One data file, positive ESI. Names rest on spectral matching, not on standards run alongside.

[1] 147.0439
86.061;8.3 / 91.055;28.8 (C7H7+) / 101.116;5.6 / 103.055;6.4 (C8H7+) / 119.049;100.0 (C8H7O+) / 147.044;23.2 (precursor)
ID: Composition C9H7O2+; not identified further. Estimated probability 1.00. It comes off at 2.0 min.

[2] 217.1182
73.029;5.5 (C3H5O2+) / 74.061;3.7 / 84.045;2.1 / 86.061;100.0 (C4H8NO+) / 88.076;5.7 (C4H10NO+) / 116.071;2.3 / 128.071;11.3 (C6H10NO2+) / 140.071;8.4 (C7H10NO2+) / 145.097;3.3 / 146.081;2.2 / 158.081;50.4 (C7H12NO3+) / 199.107;3.6 / 200.092;5.2 (C9H14NO4+) / 217.118;4.9 (precursor)
ID: Composition C9H17N2O4+; not identified further. Estimated probability 1.00. It comes off at 1.8 min.

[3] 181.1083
97.076;19.0 (C5H9N2+) / 98.072;5.5 (C4H8N3+) / 110.072;9.3 (C5H8N3+) / 121.076;6.2 (C7H9N2+) / 122.060;2.1 / 122.072;3.1 / 126.090;7.7 / 139.098;100.0 (C6H11N4+) / 152.082;2.5 / 153.077;3.4 / 163.098;9.7 (C8H11N4+) / 164.082;2.3 / 181.108;57.5 (precursor)
ID: Ion C8H13N4O+, likely [M+H]+ of C8H12N4O; structure open. Estimated probability 0.97. It comes off at 2.4 min.

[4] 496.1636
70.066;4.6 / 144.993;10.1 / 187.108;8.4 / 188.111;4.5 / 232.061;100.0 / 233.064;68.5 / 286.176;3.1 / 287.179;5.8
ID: No annotation. It comes off at 2.0 min.

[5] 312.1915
70.066;100.0 (C4H8N+ pyrrolinium (proline/pyrrolidine immonium)) / 72.081;19.2 (C4H10N+ valine immonium) / 98.060;6.3 / 116.071;22.2 (C5H10NO2+) / 123.092;5.9 / 126.055;3.3 / 169.134;26.8 (C9H17N2O+) / 197.128;38.3 (C10H17N2O2+) / 212.140;3.6 / 213.123;79.7 (C10H17N2O3+) / 312.191;13.6 (precursor)
ID: Neutral formula C15H25N3O4 ([M+H]+); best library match Val-pro-pro, SMILES CC(C)C(N)C(=O)N1CCCC1C(=O)N1CCCC1C(=O)O. It comes off at 3.1 min.

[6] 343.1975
70.066;100.0 (C4H8N+) / 71.069;5.1 / 72.081;19.1 (C4H10N+) / 83.061;7.3 (C4H7N2+) / 84.045;5.8 (C4H6NO+) / 118.087;9.7 (C5H12NO2+) / 169.134;7.4 (C9H17N2O+) / 181.098;6.2 (C9H13N2O2+) / 182.101;6.5 / 197.129;9.6 (C10H17N2O2+) / 209.112;6.4 / 210.096;5.7 / 245.113;78.9 (C10H17N2O5+) / 326.191;14.7
ID: Ion C15H27N4O5+, likely [M+H]+ of C15H26N4O5; structure open. Estimated probability 0.90. It comes off at 2.8 min.
Structure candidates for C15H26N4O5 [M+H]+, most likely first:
- 20% Gln-Pro-Val, CC(C)C(NC(=O)C1CCCN1C(=O)C(N)CCC(N)=O)C(=O)O
- 80% none of these

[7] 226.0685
70.066;2.9 (C4H8N+) / 83.011;2.6 (C2H4NaO2+) / 84.081;2.6 (C5H10N+) / 100.076;1.8 (C5H10NO+) / 125.071;5.4 / 148.037;24.9 (C6H7NNaO2+) / 154.073;0.7 / 166.048;0.9 / 167.031;0.7 / 167.081;0.8 / 167.118;1.0 / 181.134;1.1 / 209.128;17.8 / 226.069;100.0 (precursor)
ID: Composition C8H13NNaO5+; not identified further. This ion alone may not settle the call. Estimated probability 0.96. It comes off at 1.8 min.

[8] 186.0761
70.066;4.2 (C4H8N+) / 81.034;4.7 (C5H5O+) / 84.045;15.3 (C4H6NO+) / 96.045;20.5 (C5H6NO+) / 97.029;6.6 (C5H5O2+) / 98.060;14.2 (C5H8NO+) / 109.029;6.9 (C6H5O2+) / 124.039;3.3 / 126.055;41.5 (C6H8NO2+) / 127.039;3.3 / 138.055;100.0 (C7H8NO2+) / 144.066;38.9 (C6H10NO3+) / 168.065;9.3 (C8H10NO3+) / 186.076;11.1 (precursor)
ID: Composition C8H12NO4+; not identified further. Estimated probability 1.00. It comes off at 2.7 min.
Structure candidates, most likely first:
- 30% N-acetylglucosamine, CC(=O)NC1C(O)OC(CO)C(O)C1O as [M+H-2H2O]+
- 13% N-Acetyl-D-Mannosamine, CC(=O)NC(C=O)C(O)C(O)C(O)CO as [M+H-2H2O]+
- 9% CC(=O)NC1C2OCC(O2)C(O)C1O as [M+H-H2O]+
- 8% 2-Acetamidoglucal, CC(=O)NC1=COC(CO)C(O)C1O as [M+H-H2O]+
- 6% CC(=O)NC1=CC(O)C(CO)OC1O as [M+H-H2O]+
- 34% none of these

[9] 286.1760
70.066;100.0 (C4H8N+) / 71.069;19.8 / 72.081;73.8 (C4H10N+) / 84.081;10.8 (C5H10N+) / 86.097;46.7 (C5H12N+) / 116.071;13.7 (C5H10NO2+) / 126.055;20.5 (C6H8NO2+) / 141.102;12.1 (C7H13N2O+) / 158.092;13.6 (C6H12N3O2+) / 171.149;32.3 (C9H19N2O+) / 175.119;34.5 / 199.144;12.8 (C10H19N2O2+) / 216.142;15.6 / 217.144;38.6 (C11H21O4+)
ID: Ion C13H24N3O4+, likely [M+H]+ of C13H23N3O4; structure open. Estimated probability 0.98. It comes off at 3.2 min.

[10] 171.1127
70.066;74.9 (C4H8N+) / 74.061;11.8 (C3H8NO+) / 84.045;5.7 (C4H6NO+) / 86.061;4.1 (C4H8NO+) / 86.097;9.1 (C5H12N+) / 96.045;18.5 (C5H6NO+) / 100.076;3.9 / 101.071;4.8 (C4H9N2O+) / 110.061;4.4 (C6H8NO+) / 110.097;4.3 (C7H12N+) / 112.076;6.0 (C6H10NO+) / 114.055;100.0 (C5H8NO2+) / 145.097;4.4 (C6H13N2O2+) / 156.065;7.8
ID: Composition C8H15N2O2+; not identified further. Estimated probability 1.00. It comes off at 2.5 min.

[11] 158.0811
70.066;9.1 (C4H8N+) / 73.029;19.9 (C3H5O2+) / 74.061;9.7 (C3H8NO+) / 86.061;100.0 (C4H8NO+) / 88.076;7.4 (C4H10NO+) / 98.024;6.6 (C4H4NO2+) / 98.060;21.2 (C5H8NO+) / 112.047;11.9 / 112.076;5.3 (C6H10NO+) / 112.112;5.0 / 116.071;40.0 (C5H10NO2+) / 140.042;14.5 / 140.071;13.5 (C7H10NO2+) / 158.081;36.5 (precursor)
ID: Composition C7H12NO3+; not identified further. Estimated probability 0.99. It comes off at 3.5 min.

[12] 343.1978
70.066;100.0 (C4H8N+) / 71.069;5.3 / 72.081;19.9 (C4H10N+) / 83.061;7.1 (C4H7N2+) / 84.045;5.4 (C4H6NO+) / 118.086;8.4 (C5H12NO2+) / 169.134;8.2 (C9H17N2O+) / 181.097;5.7 (C9H13N2O2+) / 182.101;6.3 / 197.129;8.5 (C10H17N2O2+) / 209.112;4.8 / 210.096;6.4 / 245.113;76.9 (C10H17N2O5+) / 326.191;14.6
ID: Ion C15H27N4O5+, likely [M+H]+ of C15H26N4O5; structure open. Estimated probability 0.90. It comes off at 2.9 min.
Structure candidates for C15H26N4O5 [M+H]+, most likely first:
- 20% Gln-Pro-Val, CC(C)C(NC(=O)C1CCCN1C(=O)C(N)CCC(N)=O)C(=O)O
- 80% none of these

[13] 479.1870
70.066;38.3 (C4H8N+) / 126.055;26.0 (C6H8NO2+) / 127.087;49.0 (C6H11N2O+) / 138.055;100.0 (C7H8NO2+) / 139.059;31.4 / 140.060;14.3 / 144.066;13.9 (C6H10NO3+) / 155.081;43.6 (C7H11N2O2+) / 168.065;19.7 (C8H10NO3+) / 186.076;15.0 (C8H12NO4+) / 204.087;26.8 (C8H14NO5+) / 206.092;14.5 / 210.079;32.4 (C13H10N2O+•) / 272.160;56.0
ID: Composition C19H31N2O12+; not identified further. Estimated probability 0.93. It comes off at 3.0 min.

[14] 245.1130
70.066;4.7 (C4H8N+) / 73.029;3.1 / 86.061;3.2 / 90.055;10.2 (C3H8NO2+) / 96.045;10.2 (C5H6NO+) / 110.060;6.4 (C6H8NO+) / 113.071;5.5 (C5H9N2O+) / 114.055;100.0 (C5H8NO2+) / 156.065;10.4 (C7H10NO3+) / 168.065;2.4 / 173.092;4.4 (C7H13N2O3+) / 185.092;2.5 / 245.113;2.1 (precursor)
ID: Composition C10H17N2O5+; not identified further. Likely class: Carboxylic acids and derivatives. Estimated probability 0.99. It comes off at 2.4 min.

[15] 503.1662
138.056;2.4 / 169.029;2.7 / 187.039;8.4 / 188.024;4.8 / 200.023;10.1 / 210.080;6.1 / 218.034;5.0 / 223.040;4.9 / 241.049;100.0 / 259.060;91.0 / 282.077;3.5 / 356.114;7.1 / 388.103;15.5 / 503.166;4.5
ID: Not annotated. It comes off at 2.7 min.

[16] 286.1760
70.066;24.4 (C4H8N+) / 72.081;100.0 (C4H10N+) / 84.081;6.9 (C5H10N+) / 86.097;14.8 (C5H12N+) / 114.092;4.7 (C6H12NO+) / 116.071;5.9 (C5H10NO2+) / 126.055;4.0 (C6H8NO2+) / 129.102;3.9 / 130.087;6.0 (C6H12NO2+) / 147.113;4.0 / 171.149;49.8 (C9H19N2O+) / 175.119;21.6 / 189.123;7.6 (C8H17N2O3+) / 199.144;21.8 (C10H19N2O2+)
ID: Ion C13H24N3O4+, likely [M+H]+ of C13H23N3O4; structure open. Estimated probability 0.97. It comes off at 3.1 min.

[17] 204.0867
84.045;5.3 (C4H6NO+) / 86.097;5.4 (C5H12N+) / 87.045;9.4 (C4H7O2+) / 87.100;5.5 / 90.055;5.2 (C3H8NO2+) / 98.060;4.8 (C5H8NO+) / 116.071;15.9 (C5H10NO2+) / 126.055;12.0 (C6H8NO2+) / 138.055;9.5 (C7H8NO2+) / 143.090;16.7 / 144.065;100.0 (C6H10NO3+) / 162.076;6.8 (C6H12NO4+) / 176.092;4.8 (C7H14NO4+) / 204.087;14.3 (precursor)
ID: Composition C8H14NO5+; not identified further. Estimated probability 1.00. May be an in-source fragment of scan 13. It comes off at 2.9 min.

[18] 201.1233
72.045;26.9 (C3H6NO+) / 72.081;5.4 (C4H10N+) / 73.029;2.2 / 84.045;3.9 / 86.097;8.2 (C5H12N+) / 90.055;16.2 (C3H8NO2+) / 114.055;100.0 (C5H8NO2+) / 126.055;19.8 (C6H8NO2+) / 142.086;9.6 (C7H12NO2+) / 144.065;10.2 (C6H10NO3+) / 161.092;6.8 (C6H13N2O3+) / 185.092;6.0 (C8H13N2O3+) / 186.102;9.1
ID: Ion formula probably C9H17N2O3+. Estimated probability 0.89. It comes off at 2.5 min.

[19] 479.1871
70.066;46.6 (C4H8N+) / 126.055;23.7 (C6H8NO2+) / 127.087;64.6 (C6H11N2O+) / 128.071;16.1 (C6H10NO2+) / 138.055;100.0 (C7H8NO2+) / 139.058;29.4 / 140.060;16.2 / 155.082;44.6 (C7H11N2O2+) / 168.066;16.5 (C8H10NO3+) / 186.076;14.4 (C8H12NO4+) / 204.087;22.9 (C8H14NO5+) / 210.080;45.3 (C13H10N2O+•) / 215.139;18.8 (C10H19N2O3+) / 272.161;71.3
ID: Composition C19H31N2O12+; not identified further. Estimated probability 0.93. It comes off at 2.9 min.

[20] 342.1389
70.066;5.2 / 85.029;100.0 (C4H5O2+) / 91.039;7.6 (C3H7O3+) / 97.029;25.6 (C5H5O2+) / 99.044;4.7 (C5H7O2+) / 109.029;9.3 (C6H5O2+) / 127.039;37.1 (C6H7O3+) / 145.050;63.5 (C6H9O4+) / 163.060;9.1 (C6H11O5+) / 180.087;5.3 (C6H14NO5+) / 210.079;47.8 / 211.083;13.5 / 282.007;5.2 / 325.112;4.6 (C12H21O10+)
ID: Ion C12H24NO10+, likely [M+NH4]+ of C12H20O10; structure open. Estimated probability 0.98. It comes off at 1.7 min.
Structure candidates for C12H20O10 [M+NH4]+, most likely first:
- 5% OCC1OC(OC2(CO)OC3COC2C3O)C(O)C(O)C1O
- 5% OCC1OC(OC2C3COC(O3)C(O)C2O)C(O)C(O)C1O
- 4% OCC1OC2OC3C(OC(CO)C(O)C3O)OC2C(O)C1O
- 86% none of these

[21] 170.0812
71.050;19.4 (C4H7O+) / 72.045;10.5 (C3H6NO+) / 82.066;10.9 (C5H8N+) / 84.045;7.9 (C4H6NO+) / 100.076;8.9 (C5H10NO+) / 110.060;36.1 (C6H8NO+) / 114.055;10.2 (C5H8NO2+) / 124.076;17.1 (C7H10NO+) / 128.071;39.0 (C6H10NO2+) / 142.050;15.4 (C6H8NO3+) / 142.086;26.8 (C7H12NO2+) / 150.077;24.2 / 152.071;23.7 (C8H10NO2+) / 170.081;100.0 (precursor)
ID: Ion C8H12NO3+, likely [M+H]+ of C8H11NO3; structure open. Estimated probability 0.80. It comes off at 3.4 min.

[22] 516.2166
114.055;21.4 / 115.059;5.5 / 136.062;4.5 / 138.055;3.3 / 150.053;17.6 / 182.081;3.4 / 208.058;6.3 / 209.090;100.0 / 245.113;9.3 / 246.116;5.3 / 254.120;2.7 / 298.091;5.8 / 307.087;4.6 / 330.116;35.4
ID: Unknown. It comes off at 2.6 min.

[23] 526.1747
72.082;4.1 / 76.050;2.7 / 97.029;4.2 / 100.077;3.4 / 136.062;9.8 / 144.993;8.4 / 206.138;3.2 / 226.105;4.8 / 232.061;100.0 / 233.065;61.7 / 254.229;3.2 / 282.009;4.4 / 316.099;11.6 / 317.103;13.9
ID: No annotation. It comes off at 2.2 min.

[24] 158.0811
70.066;32.0 (C4H8N+) / 71.050;4.5 (C4H7O+) / 71.069;11.9 / 86.061;11.3 (C4H8NO+) / 88.040;4.0 (C3H6NO2+) / 98.060;100.0 (C5H8NO+) / 99.044;5.2 (C5H7O2+) / 112.076;16.1 (C6H10NO+) / 112.112;3.8 / 115.087;27.8 / 116.071;73.8 (C5H10NO2+) / 116.090;61.3 / 140.071;7.5 (C7H10NO2+) / 158.081;37.0 (precursor)
ID: Composition C7H12NO3+; not identified further. Estimated probability 1.00. It comes off at 3.0 min.
Structure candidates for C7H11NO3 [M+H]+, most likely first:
- 15% N-acetylproline, CC(=O)N1CCCC1C(=O)O
- 5% 1-acetylpyrrolidine-3-carboxylic acid, CC(=O)N1CCC(C(=O)O)C1
- 80% none of these

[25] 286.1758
70.066;11.1 (C4H8N+) / 72.081;100.0 (C4H10N+) / 84.081;4.9 (C5H10N+) / 86.097;7.7 (C5H12N+) / 114.092;3.7 / 116.071;3.4 / 129.102;2.1 / 130.087;3.7 / 147.113;4.1 (C6H15N2O2+) / 158.093;2.5 / 171.149;47.5 (C9H19N2O+) / 175.119;10.9 / 189.123;7.4 (C8H17N2O3+) / 199.144;22.1 (C10H19N2O2+)
ID: Ion C13H24N3O4+, likely [M+H]+ of C13H23N3O4; structure open. Estimated probability 0.95. It comes off at 3.0 min.

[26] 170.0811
71.050;2.1 / 124.076;4.2 (C7H10NO+) / 128.071;2.7 / 134.060;43.9 (C8H8NO+) / 152.071;100.0 (C8H10NO2+) / 170.081;17.9 (precursor)
ID: Composition C8H12NO3+; not identified further. Estimated probability 1.00. It comes off at 1.7 min.

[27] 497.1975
84.045;15.8 (C4H6NO+) / 96.045;8.8 / 98.060;5.2 (C5H8NO+) / 109.029;2.2 / 126.055;38.5 (C6H8NO2+) / 138.055;100.0 (C7H8NO2+) / 144.065;15.4 (C6H10NO3+) / 168.065;22.7 (C8H10NO3+) / 186.076;20.3 (C8H12NO4+) / 204.087;43.0 (C8H14NO5+ HexNAc oxonium) / 222.097;3.5 / 276.107;6.0 (C11H18NO7+)
ID: Putatively (NAG)(NAM)-None (C19H32N2O13, [M+H]+): CC(=O)NC1C(OC2C(CO)OC(O)C(NC(C)=O)C2OC(C)C(=O)O)OC(CO)C(O)C1O. It comes off at 3.6 min.

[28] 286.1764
70.066;100.0 (C4H8N+) / 72.081;13.7 (C4H10N+) / 84.081;7.8 (C5H10N+) / 86.097;38.0 (C5H12N+) / 116.071;6.8 (C5H10NO2+) / 130.050;11.9 (C5H8NO3+) / 141.102;20.3 (C7H13N2O+) / 169.097;18.8 (C8H13N2O2+) / 173.092;7.4 (C7H13N2O3+) / 185.128;10.5 (C9H17N2O2+) / 187.108;33.8 (C8H15N2O3+) / 201.087;7.8 (C8H13N2O4+) / 215.139;60.4 (C10H19N2O3+) / 286.176;30.3 (precursor)
ID: Ion C13H24N3O4+, likely [M+H]+ of C13H23N3O4; structure open. Likely class: Carboxylic acids and derivatives. Estimated probability 0.96. It comes off at 3.6 min.

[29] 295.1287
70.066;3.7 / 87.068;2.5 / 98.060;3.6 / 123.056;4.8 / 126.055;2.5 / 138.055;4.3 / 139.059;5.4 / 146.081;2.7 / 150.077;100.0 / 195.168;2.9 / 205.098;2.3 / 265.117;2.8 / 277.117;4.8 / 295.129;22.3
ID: Not annotated. It comes off at 3.5 min.

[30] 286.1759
70.066;100.0 (C4H8N+) / 71.069;8.4 / 72.081;10.0 (C4H10N+) / 86.097;43.5 (C5H12N+) / 112.087;10.6 (C5H10N3+) / 116.071;15.8 (C5H10NO2+) / 156.113;12.8 (C7H14N3O+) / 158.092;13.3 (C6H12N3O2+) / 175.119;61.0 / 187.108;28.4 (C8H15N2O3+) / 188.111;10.6 / 189.113;21.0 (C9H17O4+) / 200.023;12.1 / 271.176;16.1
ID: Ion C13H24N3O4+, likely [M+H]+ of C13H23N3O4; structure open. Estimated probability 0.96. It comes off at 2.1 min.

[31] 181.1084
97.076;7.6 (C5H9N2+) / 98.072;6.5 (C4H8N3+) / 110.072;3.5 / 121.076;3.2 / 122.060;2.0 / 122.071;3.4 / 126.090;10.9 / 139.098;100.0 (C6H11N4+) / 152.082;3.6 / 163.098;5.9 (C8H11N4+) / 163.122;2.1 / 181.108;84.8 (precursor)
ID: Composition C8H13N4O+; not identified further. Estimated probability 1.00. It comes off at 3.4 min.

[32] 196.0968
96.045;78.5 (C5H6NO+) / 98.060;28.7 (C5H8NO+) / 110.060;35.6 (C6H8NO+) / 114.055;56.5 (C5H8NO2+) / 121.065;27.1 (C8H9O+) / 126.055;33.6 (C6H8NO2+) / 137.083;29.1 (C8H11NO+•) / 138.055;36.9 (C7H8NO2+) / 152.071;26.9 (C8H10NO2+) / 152.107;100.0 (C9H14NO+) / 156.065;51.9 (C7H10NO3+) / 162.091;26.9 / 168.065;25.0 (C8H10NO3+) / 180.101;95.7
ID: Composition C10H14NO3+; not identified further. Estimated probability 0.99. It comes off at 2.2 min.

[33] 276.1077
81.034;2.5 / 84.045;10.4 (C4H6NO+) / 96.045;11.2 (C5H6NO+) / 97.029;3.0 / 98.060;7.5 (C5H8NO+) / 109.029;3.8 / 126.055;23.4 (C6H8NO2+) / 138.055;100.0 (C7H8NO2+) / 144.065;20.9 (C6H10NO3+) / 168.065;16.0 (C8H10NO3+) / 186.076;10.3 (C8H12NO4+) / 276.108;3.6 (precursor)
ID: Composition C11H18NO7+; not identified further. Estimated probability 1.00. It comes off at 2.9 min.

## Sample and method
Instrument: Q Exactive
Medium: modified maltose-yeast extract-malt extract agar
Run type: medium control
Study: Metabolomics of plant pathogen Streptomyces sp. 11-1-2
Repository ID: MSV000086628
